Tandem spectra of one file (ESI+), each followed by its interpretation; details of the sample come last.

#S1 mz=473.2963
strong (>30%): 72.0810 [C4H10N+] 86.0964 [C5H12N+]
medium (5-30%): 70.0654 [C4H8N+] 87.0996 102.0548 [C4H8NO2+] 110.0710 [C5H8N3+] 120.0806 [C8H10N+] 132.1015 [C6H14NO2+] 185.1642 [C10H21N2O+] 197.1283 [C10H17N2O2+] 213.1592 [C11H21N2O2+] 215.1392 [C10H19N2O3+] 229.1179 [C10H17N2O4+] 231.1705 [C11H23N2O3+] 243.1336 [C11H19N2O4+] 247.1104
weak (<5%): 84.0442 136.0757 [C8H10NO+] 143.1178 [C7H15N2O+] 171.1126 [C8H15N2O2+] 199.1803 [C11H23N2O+] 201.1232
Assignment: The ion is C22H41N4O7+. Estimated probability 0.99. RT 2.6 min.

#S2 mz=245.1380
strong (>30%): 97.1011 [C7H13+] 125.0960 [C8H13O+] 189.1119 [C9H17O4+ (loss of C3H4O)] 245.1380 [C12H21O5+ (precursor)]
medium (5-30%): 55.0547 [C4H7+] 57.0339 [C3H5O+] 67.0545 [C5H7+] 69.0337 [C4H5O+] 79.0543 [C6H7+] 81.0699 [C6H9+] 83.0856 [C6H11+] 86.0964 93.0698 [C7H9+] 98.1045 107.0854 [C8H11+] 126.0993 135.0802 [C9H11O+] 143.1063 [C8H15O2+] 153.0910 [C9H13O2+ (loss of C3H8O3)] 171.1014 [C9H15O3+ (loss of C3H6O2)] 190.1152 227.1275 [C12H19O4+ (loss of H2O)]
Assignment: Formula C12H20O5 ([M+H]+), rings plus double bonds: 3. No structure assigned. RT 2.5 min.

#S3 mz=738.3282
strong (>30%): 70.0654 [C4H8N+] 84.0445 [C4H6NO+] 86.0965 [C5H12N+] 101.0710 [C4H9N2O+] 189.0871 199.0714 217.0819 227.0661 244.0918 [C9H14N3O5+] 460.1673 [C17H26N5O10+]
medium (5-30%): 60.0449 [C2H6NO+] 72.0810 [C4H10N+] 120.0807 [C8H10N+] 126.0550 [C6H8NO2+] 136.0755 [C8H10NO+] 154.0499 [C7H8NO3+] 166.0862 [C9H12NO2+] 198.0873 [C8H12N3O3+] 201.1235 [C9H17N2O3+] 207.0650 [C11H11O4+] 216.0972 [C8H14N3O4+] 226.0827
Assignment: The ion is C32H48N7O13+. Estimated probability 0.97. RT 2.4 min.

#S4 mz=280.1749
strong (>30%): 97.1011 [C7H13+] 125.0960 [C8H13O+] 189.1119 [C9H17O4+ (loss of C3H9NO2)] 227.1276 [C12H19O4+ (loss of 2 H2O + NH3)] 245.1380 [C12H21O5+ (loss of H2O + NH3)]
medium (5-30%): 55.0546 [C4H7+] 83.0856 [C6H11+] 86.0963 107.0853 [C8H11+] 124.0868 126.0993 135.0803 [C9H11O+] 153.0909 [C9H13O2+] 171.1014 [C9H15O3+] 190.1150 204.0437 228.1311 234.0799 246.1413
weak (<5%): 67.0546 [C5H7+] 149.0234 156.0113
Assignment: Likely formula C12H22O6 ([M+NH4]+, ion C12H26NO6+). Estimated probability 0.99. RT 2.6 min.

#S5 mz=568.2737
strong (>30%): 86.0965 [C5H12N+] 187.0866 [C11H11N2O+] 246.1234 [C13H16N3O2+] 274.1181 [C14H16N3O3+]
medium (5-30%): 70.0654 [C4H8N+] 72.0810 [C4H10N+] 107.0491 [C7H7O+] 115.0501 [C4H7N2O2+] 120.0808 [C8H10N+] 130.0647 [C9H8N+] 132.0807 [C9H10N+] 145.0284 [C9H5O2+] 151.0389 [C8H7O3+] 159.0917 [C10H11N2+] 177.0546 [C10H9O3+] 181.0494 [C9H9O4+] 182.0811 [C9H12NO3+] 247.1260 270.1446 [C12H20N3O4+] 275.1219 295.1645 [C15H23N2O4+] 387.2019 [C20H27N4O4+]
Assignment: Likely formula C29H37N5O7 ([M+H]+, ion C29H38N5O7+). Estimated probability 0.91. RT 2.7 min.
Chance of each structure for C29H37N5O7 [M+H]+: CC(C)CC(NC(=O)C(Cc1c[nH]c2ccccc12)NC(=O)C(N)CO)C(=O)NC(Cc1ccc(O)cc1)C(=O)O (in silico), p=13% | CCC(C)C(NC(=O)C(Cc1c[nH]c2ccccc12)NC(=O)C(N)CO)C(=O)NC(Cc1ccc(O)cc1)C(=O)O (in silico), p=6% | none of these, p=81%

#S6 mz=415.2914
strong (>30%): 72.0810 [C4H10N+] 86.0964 [C5H12N+] 157.1335 [C8H17N2O+] 185.1283 [C9H17N2O2+] 231.1701 [C11H23N2O3+]
medium (5-30%): 132.1017 [C6H14NO2+] 158.1371 185.1636 [C10H21N2O+] 186.1318 232.1735 239.1755 [C13H23N2O2+] 284.1961 [C14H26N3O3+]
weak (<5%): 55.0547 70.0654 73.0842 87.0998 120.0809 143.1176 [C7H15N2O+] 171.1126 213.1597 273.1225
Assignment: Likely formula C20H38N4O5 ([M+H]+, ion C20H39N4O5+). Class: Polypeptides. Estimated probability 0.99. RT 2.5 min.
Chance of each structure for C20H38N4O5 [M+H]+: CCC(C)C(NC(=O)C(NC(=O)C(NC(=O)C(C)N)C(C)CC)C(C)C)C(=O)O (in silico), p=7% | CCC(C)C(NC(=O)C(C)N)C(=O)NC(C(=O)NC(CC(C)C)C(=O)O)C(C)C (in silico), p=3% | none of these, p=90%

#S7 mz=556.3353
strong (>30%): 72.0810 [C4H10N+] 86.0964 [C5H12N+] 151.0389 [C8H7O3+] 312.1544 [C14H22N3O5+]
medium (5-30%): 70.0654 [C4H8N+] 120.0805 [C8H10N+] 136.0757 [C8H10NO+] 169.1337 [C9H17N2O+] 175.0753 [C11H11O2+] 179.0701 [C10H11O3+] 185.0920 [C8H13N2O3+] 185.1641 [C10H21N2O+] 196.0598 [C9H10NO4+] 197.1282 [C10H17N2O2+] 213.0868 [C9H13N2O4+] 235.0957 [C13H15O4+] 245.1862 [C12H25N2O3+] 294.1462 313.1559 425.2385 [C20H33N4O6+]
weak (<5%): 55.0547 [C4H7+] 137.0596 [C8H9O2+]
Assignment: Likely formula C26H45N5O8 ([M+H]+, ion C26H46N5O8+). Estimated probability 0.98. RT 2.6 min.

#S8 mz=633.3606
strong (>30%): 70.0654 [C4H8N+] 169.1335 [C9H17N2O+] 197.1282 [C10H17N2O2+]
medium (5-30%): 72.0810 [C4H10N+] 136.0755 [C8H10NO+] 170.1370 193.0970 [C10H13N2O2+] 198.1317 217.1546 [C10H21N2O3+] 221.0918 [C11H13N2O3+] 296.1960 [C15H26N3O3+] 318.1442 [C16H20N3O4+] 413.2754 [C20H37N4O5+] 414.2779 417.2139 [C21H29N4O5+] 488.2873 [C25H38N5O5+] 516.2814 [C26H38N5O6+]
weak (<5%): 71.0687 86.0965 [C5H12N+] 115.0864 171.1490 [C9H19N2O+] 389.2180
Assignment: Likely formula C31H48N6O8 ([M+H]+, ion C31H49N6O8+). Class: Polypeptides. Estimated probability 0.95. RT 2.6 min.
Chance of each structure for C31H48N6O8 [M+H]+: CC(C)C(NC(=O)C(NC(=O)C(NC(=O)C1CCCN1C(=O)C(Cc1ccc(O)cc1)NC(=O)CN)C(C)C)C(C)C)C(=O)O (in silico), p=22% | none of these, p=78%

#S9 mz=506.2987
strong (>30%): 72.0810 [C4H10N+] 86.0964 [C5H12N+] 120.0807 [C8H10N+] 171.1127 [C8H15N2O2+] 177.1020 [C10H13N2O+] 228.1339 [C10H18N3O3+]
medium (5-30%): 70.0654 [C4H8N+] 121.0838 132.1020 [C6H14NO2+] 136.0755 [C8H10NO+] 143.1178 [C7H15N2O+] 187.0862 [C11H11N2O+] 205.0970 [C11H13N2O2+] 215.1391 [C10H19N2O3+] 229.1552 [C11H21N2O3+] 276.1334 [C14H18N3O3+] 279.1696 [C15H23N2O3+] 347.2075 [C18H27N4O3+] 348.2099 375.2027 [C19H27N4O4+]
weak (<5%): 277.1174 [C14H17N2O4+] 506.2912 [C25H40N5O6+ (precursor)]
Assignment: Likely formula C25H39N5O6 ([M+H]+, ion C25H40N5O6+). Estimated probability 0.98. RT 2.7 min.

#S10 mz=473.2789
strong (>30%): 70.0654 [C4H8N+] 86.0965 [C5H12N+] 229.1545 [C11H21N2O3+]
medium (5-30%): 72.0810 [C4H10N+] 104.0529 120.0809 [C8H10N+] 172.1154 183.1490 [C10H19N2O+] 200.1390 [C9H18N3O2+] 211.1447 [C11H19N2O2+] 217.1370 228.1341 [C10H18N3O3+] 230.1581 245.1317 [C19H17+] 263.1387 [C14H19N2O3+] 360.1900 [C19H26N3O4+]
weak (<5%): 71.0687 84.0808 [C5H10N+] 98.0600 116.0705 345.0284 408.9881
Assignment: Likely formula C25H36N4O5 ([M+H]+, ion C25H37N4O5+). Estimated probability 0.90. RT 2.7 min.
Chance of each structure for C25H36N4O5 [M+H]+: CCC(C)C(NC(=O)C1CCCN1C(=O)C(Cc1ccccc1)NC(=O)C1CCCN1)C(=O)O (in silico), p=16% | CC(C)CC(NC(=O)C1CCCN1C(=O)C(Cc1ccccc1)NC(=O)C1CCCN1)C(=O)O (in silico), p=5% | none of these, p=79%

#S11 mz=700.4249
strong (>30%): 70.0653 [C4H8N+] 72.0810 [C4H10N+] 86.0965 [C5H12N+] 169.1333 [C9H17N2O+] 197.1284 [C10H17N2O2+] 233.1493 429.2712
medium (5-30%): 74.0602 [C3H8NO+] 120.0808 [C8H10N+] 136.0753 [C8H10NO+] 157.0971 [C7H13N2O2+] 157.1336 [C8H17N2O+] 170.1367 185.0919 [C8H13N2O3+] 185.1282 [C9H17N2O2+] 201.1229 [C9H17N2O3+] 266.1496 [C13H20N3O3+] 284.1595 [C13H22N3O4+] 298.1756 430.2717 468.2809 516.2975
Assignment: Likely formula C32H57N7O10 ([M+H]+, ion C32H58N7O10+). Estimated probability 0.99. RT 2.7 min.

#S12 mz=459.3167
strong (>30%): 74.0603 [C3H8NO+] 86.0965 [C5H12N+] 199.1803 [C11H23N2O+] 233.1494 [C10H21N2O4+]
medium (5-30%): 72.0810 [C4H10N+] 132.1017 [C6H14NO2+] 187.1439 [C9H19N2O2+] 215.1390 [C10H19N2O3+] 221.0809 227.1754 [C12H23N2O2+] 232.0702 [C11H10N3O3+] 234.1528 248.0652 328.2228 [C16H30N3O4+]
weak (<5%): 70.0654 87.0997 159.0917 187.1087 200.1835 228.1788 243.1336 441.3078
Assignment: Likely formula C22H42N4O6 ([M+H]+, ion C22H43N4O6+). Estimated probability 0.98. RT 2.7 min.

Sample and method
Organism or sample type: Mus musculus
Mass spectrometer: Q Exactive
Run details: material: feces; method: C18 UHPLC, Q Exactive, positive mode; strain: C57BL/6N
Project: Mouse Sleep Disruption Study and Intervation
